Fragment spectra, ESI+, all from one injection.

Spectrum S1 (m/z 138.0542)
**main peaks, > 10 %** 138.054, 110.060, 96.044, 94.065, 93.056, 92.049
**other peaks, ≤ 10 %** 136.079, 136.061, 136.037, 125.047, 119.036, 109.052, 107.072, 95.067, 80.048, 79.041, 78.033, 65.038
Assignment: The ion is C7H8NO2+. Likely class: Pyridines and derivatives. RT = 0.2 min.
Fragment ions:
  138.054 precursor
  125.047 C6H7NO2+•
  110.060 C6H8NO+ (CO lost)
  96.044 C5H6NO+ (C2H2O lost)
  94.065 C6H8N+ (CO2 lost)
  93.056 C6H7N+•
  92.049 C6H6N+ (CH2O2 lost)
  78.033 C5H4N+ (C2H4O2 lost)

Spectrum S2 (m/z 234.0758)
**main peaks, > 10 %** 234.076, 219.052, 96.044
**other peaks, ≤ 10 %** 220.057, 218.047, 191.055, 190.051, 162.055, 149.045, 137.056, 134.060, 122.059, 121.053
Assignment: Ion formula probably C12H12NO4+. RT = 0.5 min.
Chance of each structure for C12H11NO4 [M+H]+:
  Casimiroin, COc1cc(=O)n(C)c2c3c(ccc12)OCO3 0.23
  something else 0.77
Fragment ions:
  234.076 precursor
  219.052 C11H9NO4+•
  96.044 C5H6NO+

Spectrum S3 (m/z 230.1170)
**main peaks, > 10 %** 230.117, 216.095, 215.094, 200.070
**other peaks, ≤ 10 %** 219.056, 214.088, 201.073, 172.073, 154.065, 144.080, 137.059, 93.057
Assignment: C14H16NO2+; most likely C14H15NO2 as [M+H]+. No structure assigned. RT = 0.6 min.
Fragment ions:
  230.117 precursor
  215.094 C13H13NO2+•
  200.070 C12H10NO2+ (C2H6 lost)
  144.080 C10H10N+ (C4H6O2 lost)

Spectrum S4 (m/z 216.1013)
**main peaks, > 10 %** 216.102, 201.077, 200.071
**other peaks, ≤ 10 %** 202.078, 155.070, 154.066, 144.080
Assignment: C13H14NO2+; most likely C13H13NO2 as [M+H]+. No structure assigned. RT = 0.9 min.
Fragment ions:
  216.102 precursor
  201.077 C12H11NO2+•
  200.071 C12H10NO2+ (CH4 lost)
  154.066 C11H8N+ (C2H6O2 lost)
  144.080 C10H10N+ (C3H4O2 lost)

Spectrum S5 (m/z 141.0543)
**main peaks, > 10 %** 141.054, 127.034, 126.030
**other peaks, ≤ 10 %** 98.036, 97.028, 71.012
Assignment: C7H9O3+; most likely C7H8O3 as [M+H]+. No structure assigned. Likely class: Pyrans. RT = 2.1 min.
Chance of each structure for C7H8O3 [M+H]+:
  Ethyl maltol, CCc1occc(=O)c1O 0.24
  3-Methoxy-2-methyl-4H-pyran-4-one, COc1c(C)occc1=O 0.14
  3-ethyl-5-hydroxypyran-4-one, CCc1cocc(O)c1=O 0.10
  something else 0.52
Fragment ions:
  141.054 precursor
  126.030 C6H6O3+•
  97.028 C5H5O2+ (C2H4O lost)
  71.012 C3H3O2+ (C4H6O lost)

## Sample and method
Source given for the study: food metagenome
Acquired on: maXis
Study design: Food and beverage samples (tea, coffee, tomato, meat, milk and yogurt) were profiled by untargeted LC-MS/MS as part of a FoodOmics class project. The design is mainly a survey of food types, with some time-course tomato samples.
Extract: ethanol
Material: coffee
Method: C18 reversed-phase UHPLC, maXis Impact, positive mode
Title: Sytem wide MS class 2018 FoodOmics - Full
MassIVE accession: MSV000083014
